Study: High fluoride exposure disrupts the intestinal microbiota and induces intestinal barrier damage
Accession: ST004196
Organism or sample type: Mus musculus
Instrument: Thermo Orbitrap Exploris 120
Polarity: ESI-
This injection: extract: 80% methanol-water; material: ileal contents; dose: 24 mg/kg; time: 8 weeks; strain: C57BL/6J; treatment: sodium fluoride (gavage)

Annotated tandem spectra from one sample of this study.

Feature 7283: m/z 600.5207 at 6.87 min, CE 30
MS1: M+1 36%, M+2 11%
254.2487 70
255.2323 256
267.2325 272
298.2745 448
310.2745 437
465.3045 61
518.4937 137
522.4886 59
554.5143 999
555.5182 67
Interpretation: Fragment formulas: 554.5143 C34H68NO4-, 310.2745 C19H36NO2-, 298.2745 C18H36NO2-, 267.2325 C17H31O2-. Ion formula C35H70NO6-; adduct and structure open. Likely class: Sphingolipids. Confidence 1.00.

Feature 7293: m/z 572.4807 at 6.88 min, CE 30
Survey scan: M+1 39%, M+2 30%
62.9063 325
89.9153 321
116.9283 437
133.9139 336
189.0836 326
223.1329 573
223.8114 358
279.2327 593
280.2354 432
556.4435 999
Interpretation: Unassigned.

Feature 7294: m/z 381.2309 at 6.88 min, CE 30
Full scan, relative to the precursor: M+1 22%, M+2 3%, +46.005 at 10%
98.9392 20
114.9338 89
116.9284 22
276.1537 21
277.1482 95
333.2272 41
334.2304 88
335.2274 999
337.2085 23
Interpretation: Not annotated.

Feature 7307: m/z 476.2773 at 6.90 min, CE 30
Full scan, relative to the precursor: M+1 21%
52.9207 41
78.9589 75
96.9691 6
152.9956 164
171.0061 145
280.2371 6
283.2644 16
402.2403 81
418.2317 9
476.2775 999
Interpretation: Ion formula C23H43NO7P-; adduct and structure open. Confidence 0.91.

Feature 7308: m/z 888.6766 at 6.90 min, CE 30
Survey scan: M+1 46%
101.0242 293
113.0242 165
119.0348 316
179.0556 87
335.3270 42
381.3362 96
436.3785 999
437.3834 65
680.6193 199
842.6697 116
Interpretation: Fragment formulas: 680.6193 C42H82NO5-, 436.3785 C27H50NO3-, 119.0348 C4H7O4-, 101.0242 C4H5O3-. Ion formula C49H94NO12-; adduct and structure open. Confidence 0.99.

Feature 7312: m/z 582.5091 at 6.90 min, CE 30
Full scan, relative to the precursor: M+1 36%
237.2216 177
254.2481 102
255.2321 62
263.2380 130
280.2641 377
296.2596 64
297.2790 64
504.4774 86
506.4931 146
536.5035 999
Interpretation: Ion formula C35H68NO5-; adduct and structure open. Confidence 1.00.

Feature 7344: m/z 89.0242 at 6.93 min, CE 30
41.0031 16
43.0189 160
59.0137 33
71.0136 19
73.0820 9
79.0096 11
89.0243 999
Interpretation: Ion formula C3H5O3-; adduct and structure open. May be an in-source fragment. Confidence 1.00.

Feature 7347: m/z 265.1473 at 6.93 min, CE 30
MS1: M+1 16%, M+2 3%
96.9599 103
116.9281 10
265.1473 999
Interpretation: Dodecyl sulfate, CCCCCCCCCCCCOS(=O)(=O)O or a close isomer (C12H26O4S, [M-H]-). Confidence 0.91.
Possible structures for C12H26O4S [M-H]- (probability): Dodecyl sulfate, CCCCCCCCCCCCOS(=O)(=O)O: 0.91; something else: 0.09

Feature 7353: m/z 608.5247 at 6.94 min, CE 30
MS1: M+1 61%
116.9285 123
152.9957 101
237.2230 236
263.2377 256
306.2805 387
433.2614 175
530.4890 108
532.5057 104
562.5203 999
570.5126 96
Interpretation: Fragments: 562.5203 C36H68NO3-, 306.2805 C20H36NO-, 263.2377 C18H31O-. Ion formula C37H70NO5-; adduct and structure open. Confidence 1.00.

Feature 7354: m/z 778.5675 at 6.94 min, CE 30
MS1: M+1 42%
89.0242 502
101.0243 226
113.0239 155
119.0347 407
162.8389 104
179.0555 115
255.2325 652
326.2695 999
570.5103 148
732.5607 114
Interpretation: Ion formula C41H80NO12-; adduct and structure open. Confidence 0.98.

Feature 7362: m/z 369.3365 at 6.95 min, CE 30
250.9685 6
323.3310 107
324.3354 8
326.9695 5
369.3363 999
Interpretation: Ion formula C23H45O3-; adduct and structure open. Confidence 0.99.

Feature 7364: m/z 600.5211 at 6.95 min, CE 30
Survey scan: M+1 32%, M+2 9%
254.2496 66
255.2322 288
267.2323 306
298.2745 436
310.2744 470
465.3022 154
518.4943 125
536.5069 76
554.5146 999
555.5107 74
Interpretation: Ion formula C35H70NO6-; adduct and structure open. Confidence 1.00.

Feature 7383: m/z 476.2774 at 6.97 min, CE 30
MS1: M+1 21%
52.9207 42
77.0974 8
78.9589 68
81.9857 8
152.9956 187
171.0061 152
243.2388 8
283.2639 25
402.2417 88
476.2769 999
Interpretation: Ion formula C23H43NO7P-; adduct and structure open. Confidence 0.99.

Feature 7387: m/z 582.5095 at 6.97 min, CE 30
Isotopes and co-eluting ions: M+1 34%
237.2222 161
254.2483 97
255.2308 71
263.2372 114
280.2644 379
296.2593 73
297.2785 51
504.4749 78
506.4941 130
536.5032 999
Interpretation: Ion formula C35H68NO5-; adduct and structure open. Likely class: Sphingolipids. Confidence 1.00.

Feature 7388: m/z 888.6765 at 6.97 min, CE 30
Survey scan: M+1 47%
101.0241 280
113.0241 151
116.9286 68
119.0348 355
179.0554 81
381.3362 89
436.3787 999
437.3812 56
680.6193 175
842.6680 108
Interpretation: Fragment formulas: 680.6193 C42H82NO5-, 436.3787 C27H50NO3-, 119.0348 C4H7O4-, 101.0241 C4H5O3-. Ion formula C49H94NO12-; adduct and structure open. Confidence 0.99.

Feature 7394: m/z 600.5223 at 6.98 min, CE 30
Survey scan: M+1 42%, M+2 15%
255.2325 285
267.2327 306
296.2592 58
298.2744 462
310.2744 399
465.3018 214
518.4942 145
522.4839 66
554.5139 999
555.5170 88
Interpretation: Ion formula C35H70NO6-; adduct and structure open. Likely class: Sphingolipids. Confidence 1.00.

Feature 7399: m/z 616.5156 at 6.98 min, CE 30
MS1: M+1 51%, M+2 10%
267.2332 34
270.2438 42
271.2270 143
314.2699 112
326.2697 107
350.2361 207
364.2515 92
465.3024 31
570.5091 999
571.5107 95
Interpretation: Assigned ions: 570.5091 C34H68NO5-, 314.2699 C18H36NO3-, 271.2270 C16H31O3-. Ion formula C35H70NO7-; adduct and structure open. Confidence 0.99.

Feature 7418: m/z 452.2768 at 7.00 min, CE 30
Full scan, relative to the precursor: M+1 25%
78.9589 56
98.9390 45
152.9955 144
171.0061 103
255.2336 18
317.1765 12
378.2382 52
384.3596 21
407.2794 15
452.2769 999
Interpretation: Fragment formulas: 171.0061 C3H8O6P-, 152.9955 C3H6O5P-. Ion formula C21H43NO7P-; adduct and structure open. Confidence 1.00.

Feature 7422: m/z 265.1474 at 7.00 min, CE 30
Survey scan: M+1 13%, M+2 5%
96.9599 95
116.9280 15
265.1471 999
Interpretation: Dodecyl sulfate, CCCCCCCCCCCCOS(=O)(=O)O or a close isomer (C12H26O4S, [M-H]-). Confidence 0.91.
Possible structures for C12H26O4S [M-H]- (probability): Dodecyl sulfate, CCCCCCCCCCCCOS(=O)(=O)O: 0.91; something else: 0.09

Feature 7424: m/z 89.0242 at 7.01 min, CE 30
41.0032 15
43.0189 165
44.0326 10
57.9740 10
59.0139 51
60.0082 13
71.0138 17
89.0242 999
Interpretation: Ion formula C3H5O3-; adduct and structure open. May be an in-source fragment. Confidence 1.00.

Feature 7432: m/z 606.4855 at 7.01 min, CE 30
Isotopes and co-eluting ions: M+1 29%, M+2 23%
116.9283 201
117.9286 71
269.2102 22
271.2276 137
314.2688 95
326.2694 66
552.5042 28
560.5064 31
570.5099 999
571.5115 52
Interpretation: Ion C34H69ClNO5-, likely [M+Cl]- of C34H69NO5; structure open. Confidence 0.98.

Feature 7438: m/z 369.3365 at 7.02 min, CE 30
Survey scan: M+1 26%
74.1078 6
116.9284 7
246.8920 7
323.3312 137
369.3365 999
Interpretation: Ion formula C23H45O3-; adduct and structure open. Confidence 0.99.

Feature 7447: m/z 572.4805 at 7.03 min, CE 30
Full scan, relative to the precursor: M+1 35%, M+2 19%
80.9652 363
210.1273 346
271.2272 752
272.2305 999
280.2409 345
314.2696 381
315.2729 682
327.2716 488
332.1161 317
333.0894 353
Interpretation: Not annotated.

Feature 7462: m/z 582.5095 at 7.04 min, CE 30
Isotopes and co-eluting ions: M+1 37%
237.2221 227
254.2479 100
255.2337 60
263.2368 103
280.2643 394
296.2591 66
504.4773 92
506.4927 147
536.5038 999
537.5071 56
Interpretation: Main product ions: 536.5038 C34H66NO3-, 506.4927 C33H64NO2-, 280.2643 C18H34NO-, 237.2221 C16H29O-. Ion formula C35H68NO5-; adduct and structure open. Confidence 1.00.

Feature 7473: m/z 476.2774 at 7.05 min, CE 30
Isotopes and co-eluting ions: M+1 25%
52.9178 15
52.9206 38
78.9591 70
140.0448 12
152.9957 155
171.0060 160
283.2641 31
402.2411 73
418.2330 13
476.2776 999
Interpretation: Ion formula C23H43NO7P-; adduct and structure open. Confidence 0.91.

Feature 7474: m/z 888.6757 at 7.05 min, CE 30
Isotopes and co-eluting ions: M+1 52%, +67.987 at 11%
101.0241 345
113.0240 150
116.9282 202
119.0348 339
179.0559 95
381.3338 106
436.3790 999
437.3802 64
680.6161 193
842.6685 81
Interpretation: Peaks explained: 436.3790 C27H50NO3-, 119.0348 C4H7O4-, 101.0241 C4H5O3-. Ion formula C49H94NO12-; adduct and structure open. Confidence 0.99.

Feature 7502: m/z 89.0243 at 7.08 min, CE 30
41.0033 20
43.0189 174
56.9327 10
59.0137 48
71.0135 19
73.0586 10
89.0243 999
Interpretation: Assigned ions: 59.0137 C2H3O2-, 43.0189 C2H3O-, 41.0033 C2HO-. Ion formula C3H5O3-; adduct and structure open. Confidence 1.00.

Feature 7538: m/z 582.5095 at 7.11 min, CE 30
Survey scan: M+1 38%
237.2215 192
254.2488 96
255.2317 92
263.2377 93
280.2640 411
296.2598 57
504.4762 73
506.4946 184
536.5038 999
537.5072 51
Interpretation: Ion formula C35H68NO5-; adduct and structure open. Likely class: Sphingolipids. Confidence 1.00.

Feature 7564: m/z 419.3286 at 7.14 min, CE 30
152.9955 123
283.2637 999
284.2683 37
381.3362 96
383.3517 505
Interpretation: Ion formula C24H48ClO3-; adduct and structure open. This ion alone may not settle the call. Confidence 0.95.

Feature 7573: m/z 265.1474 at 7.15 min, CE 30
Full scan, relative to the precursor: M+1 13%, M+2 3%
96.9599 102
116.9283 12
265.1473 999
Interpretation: Dodecyl sulfate, CCCCCCCCCCCCOS(=O)(=O)O or a close isomer (C12H26O4S, [M-H]-). Likely class: Organic sulfuric acids and derivatives. Confidence 0.91.
Possible structures for C12H26O4S [M-H]- (probability): Dodecyl sulfate, CCCCCCCCCCCCOS(=O)(=O)O: 0.91; something else: 0.09

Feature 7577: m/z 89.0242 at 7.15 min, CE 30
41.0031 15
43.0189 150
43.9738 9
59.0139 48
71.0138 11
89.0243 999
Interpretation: Ion formula C3H5O3-; adduct and structure open. Confidence 1.00.

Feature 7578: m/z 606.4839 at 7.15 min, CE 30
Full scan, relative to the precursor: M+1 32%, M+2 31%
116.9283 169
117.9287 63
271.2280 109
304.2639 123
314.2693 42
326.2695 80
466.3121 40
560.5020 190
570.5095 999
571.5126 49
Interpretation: Fragment formulas: 570.5095 C34H68NO5-, 304.2639 C20H34NO-. Ion C34H69ClNO5-, likely [M+Cl]- of C34H69NO5; structure open. Likely class: Sphingolipids. Confidence 0.97.

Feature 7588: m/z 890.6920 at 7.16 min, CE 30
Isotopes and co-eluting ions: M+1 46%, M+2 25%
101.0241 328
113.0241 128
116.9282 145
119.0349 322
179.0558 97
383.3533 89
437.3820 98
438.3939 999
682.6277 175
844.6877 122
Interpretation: Ion formula C49H96NO12-; adduct and structure open. Confidence 0.99.

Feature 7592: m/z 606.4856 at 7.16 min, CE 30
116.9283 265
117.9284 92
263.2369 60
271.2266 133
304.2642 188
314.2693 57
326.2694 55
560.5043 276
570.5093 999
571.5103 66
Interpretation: Ion C34H69ClNO5-, likely [M+Cl]- of C34H69NO5; structure open. Likely class: Sphingolipids. Confidence 0.97.

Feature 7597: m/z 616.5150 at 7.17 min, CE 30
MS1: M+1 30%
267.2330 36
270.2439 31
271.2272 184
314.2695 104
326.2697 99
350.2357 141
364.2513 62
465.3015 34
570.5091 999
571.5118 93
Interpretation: Ion formula C35H70NO7-; adduct and structure open. Confidence 0.99.

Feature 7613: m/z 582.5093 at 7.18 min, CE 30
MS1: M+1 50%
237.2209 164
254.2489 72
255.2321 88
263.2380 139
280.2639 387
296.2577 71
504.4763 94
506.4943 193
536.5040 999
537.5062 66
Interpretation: Fragment formulas: 536.5040 C34H66NO3-, 506.4943 C33H64NO2-, 504.4763 C33H62NO2-, 280.2639 C18H34NO-, 263.2380 C18H31O-, 237.2209 C16H29O-. Ion formula C35H68NO5-; adduct and structure open. Confidence 1.00.

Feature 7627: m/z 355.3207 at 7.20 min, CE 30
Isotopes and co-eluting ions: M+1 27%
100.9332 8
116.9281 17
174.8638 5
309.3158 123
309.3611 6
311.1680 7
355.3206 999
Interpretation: Ion formula C22H43O3-; adduct and structure open. Confidence 1.00.

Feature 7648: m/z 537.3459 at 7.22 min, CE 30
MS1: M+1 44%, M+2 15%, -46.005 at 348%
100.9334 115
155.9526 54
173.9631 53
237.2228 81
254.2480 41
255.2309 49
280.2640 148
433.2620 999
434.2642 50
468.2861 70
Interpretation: Unassigned.
